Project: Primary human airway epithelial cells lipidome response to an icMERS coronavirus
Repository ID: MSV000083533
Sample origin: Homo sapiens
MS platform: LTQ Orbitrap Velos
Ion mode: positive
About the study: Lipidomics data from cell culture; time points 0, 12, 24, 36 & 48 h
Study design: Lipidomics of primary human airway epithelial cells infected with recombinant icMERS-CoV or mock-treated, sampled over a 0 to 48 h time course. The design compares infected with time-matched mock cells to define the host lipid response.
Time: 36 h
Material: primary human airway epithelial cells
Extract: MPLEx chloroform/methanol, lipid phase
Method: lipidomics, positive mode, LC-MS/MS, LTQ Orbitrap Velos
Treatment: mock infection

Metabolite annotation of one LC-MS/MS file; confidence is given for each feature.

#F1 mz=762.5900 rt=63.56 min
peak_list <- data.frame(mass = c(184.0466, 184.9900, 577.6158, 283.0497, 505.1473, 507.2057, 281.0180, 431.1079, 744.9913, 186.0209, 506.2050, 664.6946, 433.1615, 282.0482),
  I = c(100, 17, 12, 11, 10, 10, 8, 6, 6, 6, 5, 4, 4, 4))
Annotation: Unknown.

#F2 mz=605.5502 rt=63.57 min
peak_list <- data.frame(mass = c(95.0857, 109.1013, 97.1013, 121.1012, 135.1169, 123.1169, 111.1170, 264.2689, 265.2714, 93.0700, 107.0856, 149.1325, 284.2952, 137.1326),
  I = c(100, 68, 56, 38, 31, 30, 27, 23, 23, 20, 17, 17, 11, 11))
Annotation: Likely formula C39H74O5 ([M+H-H2O]+, ion C39H73O4+). Likely class: Glycerolipids.
Peak assignments: 149.1325 C11H17+ | 137.1326 C10H17+ | 135.1169 C10H15+ | 123.1169 C9H15+ | 121.1012 C9H13+ | 111.1170 C8H15+ | 109.1013 C8H13+ | 107.0856 C8H11+ | 97.1013 C7H13+ | 95.0857 C7H11+ | 93.0700 C7H9+

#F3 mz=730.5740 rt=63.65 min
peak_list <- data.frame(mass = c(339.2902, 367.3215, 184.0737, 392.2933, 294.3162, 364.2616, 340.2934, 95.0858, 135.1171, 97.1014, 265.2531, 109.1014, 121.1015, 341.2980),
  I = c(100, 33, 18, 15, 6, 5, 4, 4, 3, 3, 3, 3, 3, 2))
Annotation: The ion is C41H81NO7P+.
Peak assignments: 367.3215 C23H43O3+ | 364.2616 C18H39NO4P+ | 339.2902 C21H39O3+ | 294.3162 C20H40N+ | 184.0737 C5H15NO4P+

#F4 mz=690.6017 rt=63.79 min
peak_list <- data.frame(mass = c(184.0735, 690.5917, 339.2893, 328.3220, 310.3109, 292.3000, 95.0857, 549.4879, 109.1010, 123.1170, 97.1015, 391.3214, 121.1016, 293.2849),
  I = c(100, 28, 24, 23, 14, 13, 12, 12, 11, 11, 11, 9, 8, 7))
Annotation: Precursor ion composition C43H80NO5+; no structure assigned.
Peak assignments: 549.4879 C35H65O4+ | 391.3214 C25H43O3+ | 339.2893 C21H39O3+ | 328.3220 C20H42NO2+ | 310.3109 C20H40NO+ | 293.2849 C20H37O+ | 292.3000 C20H38N+ | 184.0735 C9H12O4+• | 123.1170 C9H15+ | 121.1016 C9H13+ | 109.1010 C8H13+ | 97.1015 C7H13+ | 95.0857 C7H11+

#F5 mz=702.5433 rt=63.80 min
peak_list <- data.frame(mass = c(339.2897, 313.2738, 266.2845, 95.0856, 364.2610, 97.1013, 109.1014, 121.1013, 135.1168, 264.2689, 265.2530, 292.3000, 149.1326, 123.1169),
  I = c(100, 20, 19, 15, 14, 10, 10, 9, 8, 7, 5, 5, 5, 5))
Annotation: Likely formula C39H76NO7P ([M+H]+, ion C39H77NO7P+).
Peak assignments: 364.2610 C18H39NO4P+ | 339.2897 C21H39O3+ | 313.2738 C19H37O3+ | 292.3000 C20H38N+ | 266.2845 C18H36N+ | 265.2530 C18H33O+ | 264.2689 C18H34N+ | 149.1326 C11H17+ | 135.1168 C10H15+ | 123.1169 C9H15+ | 121.1013 C9H13+ | 109.1014 C8H13+ | 97.1013 C7H13+ | 95.0856 C7H11+

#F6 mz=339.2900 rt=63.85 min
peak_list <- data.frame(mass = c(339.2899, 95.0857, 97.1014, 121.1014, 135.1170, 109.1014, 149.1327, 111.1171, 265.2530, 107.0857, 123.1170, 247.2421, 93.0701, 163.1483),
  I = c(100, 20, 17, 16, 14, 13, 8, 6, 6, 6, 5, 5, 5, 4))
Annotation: The ion is C21H39O3+. Co-elutes with F4, which gives this ion as a fragment: possibly formed in the source.
Peak assignments: 339.2899 C21H39O3+ (precursor) | 265.2530 C18H33O+ | 247.2421 C18H31+ | 163.1483 C12H19+ | 149.1327 C11H17+ | 135.1170 C10H15+ | 123.1170 C9H15+ | 121.1014 C9H13+ | 111.1171 C8H15+ | 109.1014 C8H13+ | 107.0857 C8H11+ | 97.1014 C7H13+ | 95.0857 C7H11+ | 93.0701 C7H9+

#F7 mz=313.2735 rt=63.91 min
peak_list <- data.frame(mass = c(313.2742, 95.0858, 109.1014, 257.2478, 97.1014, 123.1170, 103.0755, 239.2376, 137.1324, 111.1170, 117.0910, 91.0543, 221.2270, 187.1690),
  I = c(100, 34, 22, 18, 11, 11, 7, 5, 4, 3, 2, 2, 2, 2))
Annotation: The ion is C19H37O3+. Likely class: Glycerolipids.
Peak assignments: 313.2742 C19H37O3+ (precursor) | 257.2478 C16H33O2+ | 239.2376 C16H31O+ | 221.2270 C16H29+ | 187.1690 C11H23O2+ | 137.1324 C10H17+ | 123.1170 C9H15+ | 117.0910 C6H13O2+ | 111.1170 C8H15+ | 109.1014 C8H13+ | 103.0755 C5H11O2+ | 97.1014 C7H13+ | 95.0858 C7H11+ | 91.0543 C7H7+

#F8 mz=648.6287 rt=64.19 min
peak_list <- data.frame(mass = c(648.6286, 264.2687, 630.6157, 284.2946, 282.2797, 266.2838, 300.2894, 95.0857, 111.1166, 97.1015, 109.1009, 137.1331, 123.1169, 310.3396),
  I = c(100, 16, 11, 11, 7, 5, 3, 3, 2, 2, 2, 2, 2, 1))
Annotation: Head-group and chain ions give ceramide: Cer 18:1;O2/24:1, C42H81NO3, [M+H]+.
Peak assignments: 648.6286 C42H82NO3+ (precursor) | 300.2894 C18H38NO2+ | 284.2946 C18H38NO+ | 282.2797 C18H36NO+ | 266.2838 C18H36N+ | 264.2687 C18H34N+ | 137.1331 C10H17+ | 123.1169 C9H15+ | 111.1166 C8H15+ | 109.1009 C8H13+ | 97.1015 C7H13+ | 95.0857 C7H11+

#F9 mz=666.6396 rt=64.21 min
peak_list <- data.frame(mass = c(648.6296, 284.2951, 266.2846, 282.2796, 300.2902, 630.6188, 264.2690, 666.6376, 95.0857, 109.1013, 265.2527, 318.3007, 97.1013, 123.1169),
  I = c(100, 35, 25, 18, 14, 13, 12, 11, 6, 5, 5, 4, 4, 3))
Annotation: The ion is C42H84NO4+.
Peak assignments: 666.6376 C42H84NO4+ (precursor) | 648.6296 C42H82NO3+ | 630.6188 C42H80NO2+ | 318.3007 C18H40NO3+ | 300.2902 C18H38NO2+ | 284.2951 C18H38NO+ | 282.2796 C18H36NO+ | 266.2846 C18H36N+ | 265.2527 C18H33O+ | 264.2690 C18H34N+ | 109.1013 C8H13+ | 95.0857 C7H11+

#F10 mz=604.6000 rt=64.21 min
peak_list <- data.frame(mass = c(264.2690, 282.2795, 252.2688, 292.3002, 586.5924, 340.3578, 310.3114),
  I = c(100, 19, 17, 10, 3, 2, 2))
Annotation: Head-group and chain ions give ceramide: Cer 18:1;O2/22:0, C40H79NO3, [M+H-H2O]+. Double-bond positions are not determined.
Peak assignments: 292.3002 C20H38N+ | 282.2795 C18H36NO+ | 264.2690 C18H34N+ | 252.2688 C17H34N+

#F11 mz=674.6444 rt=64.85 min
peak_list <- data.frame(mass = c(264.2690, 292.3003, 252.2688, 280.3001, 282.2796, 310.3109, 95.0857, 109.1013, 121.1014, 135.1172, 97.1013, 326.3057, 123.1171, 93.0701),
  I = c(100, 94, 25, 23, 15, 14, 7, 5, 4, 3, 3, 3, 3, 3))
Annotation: Cer 44:3;O2, C44H83NO3, [M+H]+; ceramide by its class-specific fragments.
Peak assignments: 310.3109 C20H40NO+ | 292.3003 C20H38N+ | 282.2796 C18H36NO+ | 280.3001 C19H38N+ | 264.2690 C18H34N+ | 252.2688 C17H34N+ | 121.1014 C9H13+ | 109.1013 C8H13+ | 95.0857 C7H11+

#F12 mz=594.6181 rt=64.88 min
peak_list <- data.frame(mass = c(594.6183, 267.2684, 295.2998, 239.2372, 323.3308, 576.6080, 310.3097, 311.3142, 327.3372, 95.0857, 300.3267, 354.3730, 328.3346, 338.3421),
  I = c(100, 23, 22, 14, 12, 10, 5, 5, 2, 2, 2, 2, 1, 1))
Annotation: Level 4: C39H79NO2 | [M+H]+.
Peak assignments: 594.6183 C39H80NO2+ (precursor) | 576.6080 C39H78NO+ | 354.3730 C23H48NO+ | 338.3421 C22H44NO+ | 323.3308 C22H43O+ | 310.3097 C20H40NO+ | 300.3267 C19H42NO+ | 295.2998 C20H39O+ | 267.2684 C18H35O+ | 239.2372 C16H31O+ | 95.0857 C7H11+

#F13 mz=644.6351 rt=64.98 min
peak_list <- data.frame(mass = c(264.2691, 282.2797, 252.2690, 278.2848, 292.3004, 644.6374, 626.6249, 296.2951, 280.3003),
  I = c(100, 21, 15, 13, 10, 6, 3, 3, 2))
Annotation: The ion is C43H82NO2+.
Peak assignments: 644.6374 C43H82NO2+ (precursor) | 292.3004 C20H38N+ | 282.2797 C18H36NO+ | 278.2848 C19H36N+ | 264.2691 C18H34N+ | 252.2690 C17H34N+

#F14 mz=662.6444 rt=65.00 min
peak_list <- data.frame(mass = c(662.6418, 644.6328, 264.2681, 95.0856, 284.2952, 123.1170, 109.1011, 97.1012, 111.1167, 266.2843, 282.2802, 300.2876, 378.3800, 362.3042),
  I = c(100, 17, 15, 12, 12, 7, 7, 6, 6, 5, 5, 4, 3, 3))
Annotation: Level 3: Cer 18:1;O2/25:1 | C43H83NO3 | [M+H]+. Double-bond positions are not determined.
Peak assignments: 662.6418 C43H84NO3+ (precursor) | 644.6328 C43H82NO2+ | 362.3042 C23H40NO2+ | 284.2952 C18H38NO+ | 282.2802 C18H36NO+ | 266.2843 C18H36N+ | 264.2681 C18H34N+ | 123.1170 C9H15+ | 111.1167 C8H15+ | 109.1011 C8H13+ | 97.1012 C7H13+ | 95.0856 C7H11+

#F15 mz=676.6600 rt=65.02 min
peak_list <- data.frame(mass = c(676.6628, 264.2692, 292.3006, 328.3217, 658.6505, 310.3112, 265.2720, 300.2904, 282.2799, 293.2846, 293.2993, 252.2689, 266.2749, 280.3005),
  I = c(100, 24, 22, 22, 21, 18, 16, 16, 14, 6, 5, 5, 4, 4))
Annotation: Level 3: Cer 44:2;O2 | C44H85NO3 | [M+H]+. Sum composition; the individual chains are not resolved.
Peak assignments: 676.6628 C44H86NO3+ (precursor) | 658.6505 C44H84NO2+ | 328.3217 C20H42NO2+ | 310.3112 C20H40NO+ | 300.2904 C18H38NO2+ | 293.2846 C20H37O+ | 292.3006 C20H38N+ | 282.2799 C18H36NO+ | 280.3005 C19H38N+ | 264.2692 C18H34N+ | 252.2689 C17H34N+

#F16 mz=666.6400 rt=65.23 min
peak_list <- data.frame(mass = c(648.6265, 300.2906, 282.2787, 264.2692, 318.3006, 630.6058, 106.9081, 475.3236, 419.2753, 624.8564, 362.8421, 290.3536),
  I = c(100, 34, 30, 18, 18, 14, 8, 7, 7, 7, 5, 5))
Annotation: Likely formula C42H83NO4 ([M+H]+, ion C42H84NO4+).
Peak assignments: 648.6265 C42H82NO3+ | 318.3006 C18H40NO3+ | 300.2906 C18H38NO2+ | 282.2787 C18H36NO+ | 264.2692 C18H34N+

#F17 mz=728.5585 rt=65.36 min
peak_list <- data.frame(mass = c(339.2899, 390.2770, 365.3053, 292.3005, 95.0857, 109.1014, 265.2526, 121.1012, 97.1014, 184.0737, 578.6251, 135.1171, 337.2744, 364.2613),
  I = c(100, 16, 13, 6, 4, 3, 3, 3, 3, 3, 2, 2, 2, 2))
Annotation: Likely formula C41H78NO7P ([M+H]+, ion C41H79NO7P+). Likely class: Glycerophospholipids.
Peak assignments: 390.2770 C20H41NO4P+ | 365.3053 C23H41O3+ | 339.2899 C21H39O3+ | 292.3005 C20H38N+ | 95.0857 C7H11+

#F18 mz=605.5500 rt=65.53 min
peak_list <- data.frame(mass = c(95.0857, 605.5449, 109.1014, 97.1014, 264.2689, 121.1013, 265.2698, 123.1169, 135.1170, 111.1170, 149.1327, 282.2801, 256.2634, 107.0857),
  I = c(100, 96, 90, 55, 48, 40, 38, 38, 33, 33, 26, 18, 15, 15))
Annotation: Likely formula C39H74O5 ([M+H-H2O]+, ion C39H73O4+).
Peak assignments: 605.5449 C39H73O4+ (precursor) | 149.1327 C11H17+ | 135.1170 C10H15+ | 123.1169 C9H15+ | 121.1013 C9H13+ | 111.1170 C8H15+ | 109.1014 C8H13+ | 107.0857 C8H11+ | 97.1014 C7H13+ | 95.0857 C7H11+

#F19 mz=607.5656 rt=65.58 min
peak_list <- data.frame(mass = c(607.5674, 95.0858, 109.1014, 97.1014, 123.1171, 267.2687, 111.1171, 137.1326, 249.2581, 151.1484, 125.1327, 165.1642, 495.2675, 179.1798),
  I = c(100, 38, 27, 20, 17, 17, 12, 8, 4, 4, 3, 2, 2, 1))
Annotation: The ion is C39H75O4+.
Peak assignments: 607.5674 C39H75O4+ (precursor) | 267.2687 C18H35O+ | 249.2581 C18H33+ | 165.1642 C12H21+ | 151.1484 C11H19+ | 137.1326 C10H17+ | 125.1327 C9H17+ | 123.1171 C9H15+ | 111.1171 C8H15+ | 109.1014 C8H13+ | 97.1014 C7H13+ | 95.0858 C7H11+

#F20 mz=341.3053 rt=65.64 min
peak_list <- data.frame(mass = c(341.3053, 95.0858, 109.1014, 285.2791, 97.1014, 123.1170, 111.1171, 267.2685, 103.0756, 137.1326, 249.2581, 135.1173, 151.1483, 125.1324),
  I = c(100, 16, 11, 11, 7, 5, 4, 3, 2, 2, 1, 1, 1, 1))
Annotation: The ion is C21H41O3+.
Peak assignments: 341.3053 C21H41O3+ (precursor) | 285.2791 C18H37O2+ | 267.2685 C18H35O+ | 249.2581 C18H33+ | 151.1483 C11H19+ | 137.1326 C10H17+ | 135.1173 C10H15+ | 125.1324 C9H17+ | 123.1170 C9H15+ | 111.1171 C8H15+ | 109.1014 C8H13+ | 103.0756 C5H11O2+ | 97.1014 C7H13+ | 95.0858 C7H11+

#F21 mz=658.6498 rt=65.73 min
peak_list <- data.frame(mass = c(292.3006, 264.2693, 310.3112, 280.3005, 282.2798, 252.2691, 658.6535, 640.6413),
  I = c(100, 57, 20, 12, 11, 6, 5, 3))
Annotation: Fragments are those of a ceramide. Mass fits Cer 44:2;O2, C44H85NO3, as [M+H-H2O]+.
Peak assignments: 658.6535 C44H84NO2+ (precursor) | 310.3112 C20H40NO+ | 292.3006 C20H38N+ | 282.2798 C18H36NO+ | 280.3005 C19H38N+ | 264.2693 C18H34N+ | 252.2691 C17H34N+

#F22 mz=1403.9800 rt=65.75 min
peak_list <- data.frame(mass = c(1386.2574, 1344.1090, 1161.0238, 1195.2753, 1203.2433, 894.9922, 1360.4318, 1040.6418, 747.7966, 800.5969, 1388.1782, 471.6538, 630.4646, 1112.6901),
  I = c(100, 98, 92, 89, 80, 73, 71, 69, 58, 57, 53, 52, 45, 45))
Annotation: No confident match or formula.

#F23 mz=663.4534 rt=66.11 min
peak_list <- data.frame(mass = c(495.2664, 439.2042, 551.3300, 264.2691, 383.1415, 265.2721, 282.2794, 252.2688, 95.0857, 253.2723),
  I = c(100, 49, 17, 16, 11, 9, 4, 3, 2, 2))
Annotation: [M+H]+ of C42H63O4P. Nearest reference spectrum Tris(2,4-di-tert-butylphenyl)phosphate, CC(C)(C)c1ccc(OP(=O)(Oc2ccc(C(C)(C)C)cc2C(C)(C)C)Oc2ccc(C(C)(C)C)cc2C(C)(C)C)c(C(C)(C)C)c1; the fit is partial, so an isomer is as likely.
Peak assignments: 551.3300 C34H48O4P+ | 495.2664 C30H40O4P+ | 439.2042 C26H32O4P+ | 383.1415 C22H24O4P+

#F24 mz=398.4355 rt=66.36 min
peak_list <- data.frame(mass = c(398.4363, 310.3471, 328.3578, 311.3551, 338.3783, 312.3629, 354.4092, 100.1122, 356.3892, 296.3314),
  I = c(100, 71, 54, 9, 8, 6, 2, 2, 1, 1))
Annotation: The ion is C26H56NO+.
Peak assignments: 398.4363 C26H56NO+ (precursor) | 338.3783 C23H48N+ | 328.3578 C21H46NO+ | 312.3629 C21H46N+ | 310.3471 C21H44N+

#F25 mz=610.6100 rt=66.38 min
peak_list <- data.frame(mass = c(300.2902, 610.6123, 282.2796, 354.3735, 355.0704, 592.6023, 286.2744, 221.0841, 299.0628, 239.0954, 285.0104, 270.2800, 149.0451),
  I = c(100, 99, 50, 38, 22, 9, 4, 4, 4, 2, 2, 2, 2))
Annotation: [M+H]+ of Cer 39:0;O2, C39H79NO3.
Peak assignments: 610.6123 C39H80NO3+ (precursor) | 592.6023 C39H78NO2+ | 354.3735 C23H48NO+ | 300.2902 C18H38NO2+ | 286.2744 C17H36NO2+ | 282.2796 C18H36NO+

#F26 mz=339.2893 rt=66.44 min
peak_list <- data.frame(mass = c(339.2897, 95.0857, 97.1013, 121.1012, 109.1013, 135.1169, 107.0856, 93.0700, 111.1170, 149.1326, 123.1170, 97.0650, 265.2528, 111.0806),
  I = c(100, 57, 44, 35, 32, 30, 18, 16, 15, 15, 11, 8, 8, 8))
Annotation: The ion is C21H39O3+.
Peak assignments: 339.2897 C21H39O3+ (precursor) | 265.2528 C18H33O+ | 149.1326 C11H17+ | 135.1169 C10H15+ | 123.1170 C9H15+ | 121.1012 C9H13+ | 111.1170 C8H15+ | 111.0806 C7H11O+ | 109.1013 C8H13+ | 107.0856 C8H11+ | 97.1013 C7H13+ | 97.0650 C6H9O+ | 95.0857 C7H11+ | 93.0700 C7H9+

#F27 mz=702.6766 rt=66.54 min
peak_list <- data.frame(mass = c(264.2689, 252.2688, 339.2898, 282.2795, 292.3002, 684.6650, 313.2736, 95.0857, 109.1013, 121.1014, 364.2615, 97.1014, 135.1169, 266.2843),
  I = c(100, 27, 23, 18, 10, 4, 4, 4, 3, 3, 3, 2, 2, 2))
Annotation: ceramide; Cer 18:1;O2/28:2; C46H87NO3; [M+H]+. Double-bond positions are not determined.
Peak assignments: 684.6650 C46H86NO2+ | 339.2898 C21H39O3+ | 292.3002 C20H38N+ | 282.2795 C18H36NO+ | 264.2689 C18H34N+ | 252.2688 C17H34N+

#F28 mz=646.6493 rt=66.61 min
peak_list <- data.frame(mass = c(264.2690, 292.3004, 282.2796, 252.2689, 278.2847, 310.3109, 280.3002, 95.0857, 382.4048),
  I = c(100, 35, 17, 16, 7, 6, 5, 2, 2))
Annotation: [M+H-H2O]+ of Cer 43:1;O2, C43H85NO3 (rule-based lipid annotation). Sum composition; the individual chains are not resolved.
Peak assignments: 310.3109 C20H40NO+ | 292.3004 C20H38N+ | 282.2796 C18H36NO+ | 280.3002 C19H38N+ | 278.2847 C19H36N+ | 264.2690 C18H34N+ | 252.2689 C17H34N+

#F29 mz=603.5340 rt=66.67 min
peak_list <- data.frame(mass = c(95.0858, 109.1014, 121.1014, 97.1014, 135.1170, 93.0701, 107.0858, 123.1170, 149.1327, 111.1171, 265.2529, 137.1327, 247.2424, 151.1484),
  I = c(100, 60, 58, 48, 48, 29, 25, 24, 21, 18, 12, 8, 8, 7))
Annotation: Likely formula C39H72O5 ([M+H-H2O]+, ion C39H71O4+).
Peak assignments: 265.2529 C18H33O+ | 247.2424 C18H31+ | 151.1484 C11H19+ | 149.1327 C11H17+ | 137.1327 C10H17+ | 135.1170 C10H15+ | 123.1170 C9H15+ | 121.1014 C9H13+ | 111.1171 C8H15+ | 109.1014 C8H13+ | 107.0858 C8H11+ | 97.1014 C7H13+ | 95.0858 C7H11+ | 93.0701 C7H9+

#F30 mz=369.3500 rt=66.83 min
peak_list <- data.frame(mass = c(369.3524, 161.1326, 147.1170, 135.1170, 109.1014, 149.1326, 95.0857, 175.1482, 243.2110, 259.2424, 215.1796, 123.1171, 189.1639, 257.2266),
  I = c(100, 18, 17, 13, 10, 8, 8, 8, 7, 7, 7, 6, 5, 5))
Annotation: The ion is C27H45+.
Peak assignments: 369.3524 C27H45+ (precursor) | 259.2424 C19H31+ | 257.2266 C19H29+ | 243.2110 C18H27+ | 215.1796 C16H23+ | 189.1639 C14H21+ | 175.1482 C13H19+ | 161.1326 C12H17+ | 149.1326 C11H17+ | 147.1170 C11H15+ | 135.1170 C10H15+ | 123.1171 C9H15+ | 109.1014 C8H13+ | 95.0857 C7H11+

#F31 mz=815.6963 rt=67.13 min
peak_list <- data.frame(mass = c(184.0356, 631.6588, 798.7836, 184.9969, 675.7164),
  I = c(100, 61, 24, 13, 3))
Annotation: Unassigned.

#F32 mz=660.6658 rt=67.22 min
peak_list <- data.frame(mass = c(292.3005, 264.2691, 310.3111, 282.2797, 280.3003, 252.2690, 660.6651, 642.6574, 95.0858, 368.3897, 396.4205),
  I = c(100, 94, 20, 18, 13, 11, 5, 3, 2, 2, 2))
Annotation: ceramide; Cer 44:1;O2; C44H87NO3; [M+H-H2O]+.
Peak assignments: 660.6651 C44H86NO2+ (precursor) | 310.3111 C20H40NO+ | 292.3005 C20H38N+ | 282.2797 C18H36NO+ | 280.3003 C19H38N+ | 264.2691 C18H34N+ | 252.2690 C17H34N+

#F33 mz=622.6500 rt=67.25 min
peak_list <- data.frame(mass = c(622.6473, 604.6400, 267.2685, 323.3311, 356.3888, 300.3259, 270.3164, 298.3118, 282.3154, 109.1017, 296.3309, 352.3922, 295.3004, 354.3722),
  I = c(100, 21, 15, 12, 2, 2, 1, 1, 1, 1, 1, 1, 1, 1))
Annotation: Best ion formula, uncertain: C41H84NO2+.
Peak assignments: 622.6473 C41H84NO2+ (precursor) | 604.6400 C41H82NO+ | 356.3888 C23H50NO+ | 323.3311 C22H43O+ | 300.3259 C19H42NO+ | 298.3118 C19H40NO+ | 282.3154 C19H40N+ | 270.3164 C18H40N+ | 267.2685 C18H35O+
